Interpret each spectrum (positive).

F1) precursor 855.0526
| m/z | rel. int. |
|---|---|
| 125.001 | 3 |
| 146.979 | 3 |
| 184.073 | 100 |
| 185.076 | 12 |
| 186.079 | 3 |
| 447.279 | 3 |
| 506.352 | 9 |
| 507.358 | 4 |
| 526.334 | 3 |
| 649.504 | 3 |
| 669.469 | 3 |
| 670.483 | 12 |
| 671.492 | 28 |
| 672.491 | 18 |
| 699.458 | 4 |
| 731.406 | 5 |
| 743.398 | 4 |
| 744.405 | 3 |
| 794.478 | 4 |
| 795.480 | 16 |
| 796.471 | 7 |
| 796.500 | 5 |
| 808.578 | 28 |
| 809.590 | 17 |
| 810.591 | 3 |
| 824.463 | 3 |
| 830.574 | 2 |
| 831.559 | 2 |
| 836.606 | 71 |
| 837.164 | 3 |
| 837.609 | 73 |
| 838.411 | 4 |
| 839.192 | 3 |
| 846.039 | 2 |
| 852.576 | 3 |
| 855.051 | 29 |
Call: Unassigned. Retention 10.2 min.

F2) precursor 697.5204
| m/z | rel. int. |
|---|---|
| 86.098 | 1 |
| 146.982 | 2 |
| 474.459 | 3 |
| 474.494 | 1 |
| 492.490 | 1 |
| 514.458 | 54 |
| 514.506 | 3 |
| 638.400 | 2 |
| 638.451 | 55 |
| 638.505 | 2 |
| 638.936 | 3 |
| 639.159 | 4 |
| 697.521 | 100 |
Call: Not annotated. Retention 10.4 min.

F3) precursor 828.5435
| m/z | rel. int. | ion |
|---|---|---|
| 146.982 | 4 | C2H5NaO4P+ |
| 513.239 | 2 |  |
| 623.503 | 10 |  |
| 645.485 | 83 |  |
| 646.485 | 2 |  |
| 769.478 | 68 | C43H71NaO8P+ (loss of C3H9N) |
| 770.475 | 2 |  |
| 828.549 | 100 | C46H80NNaO8P+ precursor |
Call: Likely formula C46H80NO8P ([M+Na]+, ion C46H80NNaO8P+). Likely class: Glycerophospholipids. Estimated probability 0.92. Retention 10.5 min.

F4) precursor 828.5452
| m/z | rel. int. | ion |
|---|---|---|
| 146.983 | 5 | C2H5NaO4P+ |
| 513.236 | 3 |  |
| 623.503 | 12 |  |
| 645.484 | 88 |  |
| 646.488 | 4 |  |
| 769.477 | 74 | C43H71NaO8P+ (loss of C3H9N) |
| 770.476 | 3 |  |
| 828.549 | 100 | C46H80NNaO8P+ precursor |
Call: Likely formula C46H80NO8P ([M+Na]+, ion C46H80NNaO8P+). Likely class: Glycerophospholipids. Estimated probability 0.92. Retention 10.6 min.

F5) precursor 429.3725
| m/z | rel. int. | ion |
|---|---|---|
| 57.073 | 3 |  |
| 71.086 | 3 |  |
| 119.087 | 3 |  |
| 135.081 | 2 |  |
| 135.111 | 3 |  |
| 137.096 | 8 | C9H13O+ |
| 149.097 | 14 | C10H13O+ |
| 159.117 | 3 |  |
| 163.111 | 17 | C11H15O+ |
| 165.091 | 100 | C10H13O2+ |
| 173.098 | 3 |  |
| 173.134 | 3 |  |
| 175.110 | 7 |  |
| 176.082 | 3 |  |
| 177.090 | 12 | C11H13O2+ |
| 177.126 | 4 |  |
| 187.111 | 5 | C13H15O+ |
| 189.124 | 2 |  |
| 191.107 | 12 | C12H15O2+ |
| 201.128 | 4 |  |
| 205.122 | 13 | C13H17O2+ |
| 219.137 | 6 |  |
| 233.151 | 4 |  |
| 247.169 | 4 |  |
| 275.198 | 2 |  |
| 303.228 | 2 |  |
| 345.275 | 2 |  |
| 401.346 | 6 | C27H45O2+ (loss of C2H4) |
| 414.347 | 2 |  |
| 429.373 | 93 | C29H49O2+ precursor |
Call: Composition C29H49O2+; not identified further. Likely class: Prenol lipids. Estimated probability 0.99. Retention 10.6 min.
Structure candidates, most likely first: 12% Cc1c(C)c2c(c(C)c1O)C=CC(C)(CCCC(C)CCCC(C)CCCC(C)C)O2 as [M+H]+ | 9% Tocopherylquinone, CC1=C(C)C(=O)C(CCC(C)(O)CCCC(C)CCCC(C)CCCC(C)C)=C(C)C1=O as [M+H-H2O]+ | 4% Cc1c(C)c2c(c(C)c1O)CCC(C)(CCCC(C)CCCC(C)CCCC(C)(C)O)O2 as [M+H-H2O]+ | 3% 13-hydroxy-alpha-tocopherol, Cc1c(C)c2c(c(C)c1O)CCC(C)(CCCC(C)CCCC(C)CCCC(C)CO)O2 as [M+H-H2O]+ | 72% not listed

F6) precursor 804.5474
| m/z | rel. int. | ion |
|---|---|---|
| 146.982 | 5 | C2H5NaO4P+ |
| 313.273 | 2 |  |
| 489.235 | 2 |  |
| 599.503 | 7 |  |
| 621.485 | 83 |  |
| 622.484 | 3 |  |
| 745.478 | 63 | C41H71NaO8P+ (loss of C3H9N) |
| 804.550 | 100 | C44H80NNaO8P+ precursor |
Call: Likely formula C44H80NO8P ([M+Na]+, ion C44H80NNaO8P+). Likely class: Glycerophospholipids. Estimated probability 0.93. Retention 10.7 min.

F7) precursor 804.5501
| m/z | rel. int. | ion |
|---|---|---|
| 146.982 | 6 | C2H5NaO4P+ |
| 313.274 | 3 | C19H37O3+ |
| 489.236 | 3 |  |
| 599.500 | 8 |  |
| 621.483 | 90 |  |
| 622.489 | 4 |  |
| 745.475 | 71 |  |
| 746.476 | 3 |  |
| 804.547 | 100 | C44H80NNaO8P+ precursor |
Call: [M+Na]+ of PC 36:4, C44H80NO8P; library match, given at the level the spectrum supports. Compound class: phosphatidylcholine. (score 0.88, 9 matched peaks). Retention 10.7 min.

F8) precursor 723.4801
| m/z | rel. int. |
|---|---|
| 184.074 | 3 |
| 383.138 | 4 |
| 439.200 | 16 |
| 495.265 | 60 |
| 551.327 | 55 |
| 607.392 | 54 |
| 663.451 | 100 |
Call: No annotation. Retention 10.9 min.

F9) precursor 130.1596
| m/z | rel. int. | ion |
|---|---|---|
| 51.025 | 2 |  |
| 57.074 | 3 |  |
| 58.066 | 2 |  |
| 74.097 | 8 | C4H12N+ (loss of C4H8) |
| 77.041 | 5 |  |
| 84.079 | 2 |  |
| 86.098 | 8 | C5H12N+ (loss of C3H8) |
| 88.113 | 81 | C5H14N+ (loss of C3H6) |
| 88.873 | 3 |  |
| 89.117 | 3 |  |
| 103.054 | 4 |  |
| 130.159 | 100 | C8H20N+ precursor |
Call: Composition C8H20N+; not identified further. Likely class: Organonitrogen compounds. Estimated probability 1.00. Retention 11.5 min.

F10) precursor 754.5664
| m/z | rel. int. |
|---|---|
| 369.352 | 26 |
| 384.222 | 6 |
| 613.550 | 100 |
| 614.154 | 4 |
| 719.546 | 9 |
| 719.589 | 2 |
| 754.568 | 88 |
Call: No confident match or formula. Retention 11.7 min.

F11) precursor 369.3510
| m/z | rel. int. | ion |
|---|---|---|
| 55.057 | 6 |  |
| 69.072 | 7 |  |
| 79.056 | 9 |  |
| 81.073 | 20 |  |
| 83.086 | 7 | C6H11+ |
| 91.056 | 8 | C7H7+ |
| 93.072 | 8 | C7H9+ |
| 95.087 | 20 |  |
| 105.070 | 9 | C8H9+ |
| 107.087 | 9 | C8H11+ |
| 109.102 | 16 | C8H13+ |
| 119.086 | 16 | C9H11+ |
| 121.103 | 8 | C9H13+ |
| 123.118 | 7 | C9H15+ |
| 133.104 | 23 |  |
| 135.117 | 30 | C10H15+ |
| 147.116 | 35 | C11H15+ |
| 149.134 | 13 | C11H17+ |
| 159.120 | 8 |  |
| 161.133 | 67 | C12H17+ |
| 163.150 | 7 | C12H19+ |
| 175.150 | 20 | C13H19+ |
| 187.147 | 7 |  |
| 189.159 | 9 |  |
| 201.165 | 11 | C15H21+ |
| 203.174 | 8 |  |
| 205.205 | 6 |  |
| 215.178 | 9 |  |
| 215.188 | 6 |  |
| 219.211 | 7 | C16H27+ |
| 229.196 | 7 | C17H25+ |
| 233.227 | 8 | C17H29+ |
| 247.234 | 8 |  |
| 257.229 | 9 | C19H29+ |
| 287.272 | 15 | C21H35+ (loss of C6H10) |
| 369.351 | 100 | C27H45+ precursor |
Call: Composition C27H45+; not identified further. Likely class: Steroids and steroid derivatives. Estimated probability 1.00. Retention 11.8 min.

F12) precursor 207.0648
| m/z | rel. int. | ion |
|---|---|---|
| 56.944 | 8 |  |
| 72.938 | 10 |  |
| 77.040 | 16 | C6H5+ |
| 89.039 | 7 | C7H5+ |
| 90.048 | 9 |  |
| 91.058 | 22 |  |
| 95.089 | 4 |  |
| 100.932 | 9 |  |
| 105.067 | 10 |  |
| 106.037 | 6 |  |
| 107.051 | 29 |  |
| 116.965 | 5 |  |
| 117.035 | 15 | C8H5O+ (loss of C3H6O3) |
| 119.048 | 4 |  |
| 121.064 | 5 |  |
| 133.030 | 8 | C8H5O2+ (loss of C3H6O2) |
| 134.037 | 7 |  |
| 135.045 | 17 | C8H7O2+ (loss of C3H4O2) |
| 136.053 | 26 |  |
| 145.032 | 5 |  |
| 146.039 | 33 |  |
| 147.043 | 4 |  |
| 148.052 | 23 |  |
| 151.076 | 65 | C9H11O2+ (loss of C2O2) |
| 160.983 | 4 |  |
| 162.029 | 10 |  |
| 163.040 | 55 | C9H7O3+ (loss of C2H4O) |
| 164.045 | 5 |  |
| 174.032 | 5 |  |
| 177.022 | 4 |  |
| 179.070 | 22 | C10H11O3+ (loss of CO) |
| 191.002 | 8 |  |
| 191.035 | 53 | C10H7O4+ (loss of CH4) |
| 192.037 | 11 |  |
| 192.048 | 11 |  |
| 207.065 | 100 | C11H11O4+ precursor |
Call: Likely formula C11H10O4 ([M+H]+, ion C11H11O4+). Estimated probability 0.98. Retention 14.6 min.
Structure candidates for C11H10O4 [M+H]+, most likely first: 44% Scoparone, COc1cc2ccc(=O)oc2cc1OC | 56% not listed

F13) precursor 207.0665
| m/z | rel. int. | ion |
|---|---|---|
| 72.942 | 10 |  |
| 75.027 | 6 |  |
| 77.038 | 16 | C6H5+ |
| 79.057 | 10 |  |
| 89.040 | 13 | C7H5+ |
| 90.048 | 4 |  |
| 91.055 | 19 | C7H7+ |
| 100.932 | 7 |  |
| 105.068 | 10 |  |
| 106.039 | 9 |  |
| 107.050 | 30 | C7H7O+ |
| 107.085 | 10 | C8H11+ (loss of C3O4) |
| 116.975 | 10 |  |
| 117.035 | 8 | C8H5O+ (loss of C3H6O3) |
| 118.052 | 5 |  |
| 118.942 | 7 |  |
| 119.047 | 5 |  |
| 123.083 | 15 |  |
| 133.024 | 10 |  |
| 134.042 | 7 |  |
| 135.047 | 8 |  |
| 145.029 | 15 | C9H5O2+ (loss of C2H6O2) |
| 146.037 | 18 |  |
| 148.054 | 22 |  |
| 151.077 | 57 | C9H11O2+ (loss of C2O2) |
| 151.111 | 5 |  |
| 160.994 | 4 |  |
| 162.033 | 8 |  |
| 163.038 | 34 |  |
| 163.076 | 5 | C10H11O2+ (loss of CO2) |
| 163.981 | 5 |  |
| 174.028 | 4 |  |
| 179.069 | 22 |  |
| 191.009 | 9 |  |
| 191.034 | 64 | C10H7O4+ (loss of CH4) |
| 207.067 | 100 | C11H11O4+ precursor |
Call: Likely formula C11H10O4 ([M+H]+, ion C11H11O4+). Estimated probability 0.97. Retention 14.7 min.
Structure candidates for C11H10O4 [M+H]+, most likely first: 43% Scoparone, COc1cc2ccc(=O)oc2cc1OC | 57% not listed

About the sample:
Organism: Homo sapiens
Instrument: Q-Tof Premier
Study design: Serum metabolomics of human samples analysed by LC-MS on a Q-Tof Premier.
Material: serum
Method: Q-Tof Premier
Data set: serum metabolomics
